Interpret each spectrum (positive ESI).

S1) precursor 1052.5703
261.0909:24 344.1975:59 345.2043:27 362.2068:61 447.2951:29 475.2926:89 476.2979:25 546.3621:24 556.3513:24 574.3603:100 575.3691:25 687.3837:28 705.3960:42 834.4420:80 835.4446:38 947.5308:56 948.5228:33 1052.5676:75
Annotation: Unassigned. Retention 4.7 min.

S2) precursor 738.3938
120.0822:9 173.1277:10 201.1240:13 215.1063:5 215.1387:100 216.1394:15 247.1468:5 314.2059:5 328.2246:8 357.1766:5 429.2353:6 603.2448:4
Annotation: Unknown. Retention 4.9 min.

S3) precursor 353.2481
143.0857:100[C11H11+] 145.1009:80[C11H13+] 157.1013:67[C12H13+] 169.1012:47[C13H13+] 183.1174:59[C14H15+] 185.1330:58[C14H17+] 199.1479:42[C15H19+] 209.1321:64[C16H17+] 225.1635:68[C17H21+] 227.1438:45[C16H19O+] 235.1487:99[C18H19+] 245.1537:75[C16H21O2+] 253.1591:65[C18H21O+] 271.1689:58[C18H23O2+] 297.1849:66[C20H25O2+] 317.2260:39[C24H29+] 335.2380:46[C24H31O+] 353.2479:53[precursor]
Annotation: Composition C24H33O2+; not identified further. Likely class: Steroids and steroid derivatives. May be an in-source fragment. Retention 5.2 min.

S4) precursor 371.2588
133.1014:21[C10H13+] 145.1013:28[C11H13+] 157.1024:29 159.1168:24[C12H15+] 175.1102:17 183.1162:21[C14H15+] 197.1328:41[C15H17+] 199.1488:26[C15H19+] 209.1323:17[C16H17+] 211.1476:29[C16H19+] 225.1644:17[C17H21+] 227.1448:22 281.1873:17 317.2281:29 335.2369:65[C24H31O+] 353.2489:100[C24H33O2+] 354.2516:23 371.2578:27[precursor]
Annotation: Composition C24H35O3+; not identified further. Retention 5.3 min.

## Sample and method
Species: Kyphosus
MS platform: maXis
Extract: 50% MeOH/H2O
Method: polar C18, ESI positive, DDA, maXis HD
Material: gut digesta
Gut section: midgut 2
Project: Fishgut Samples from Kona June 2019
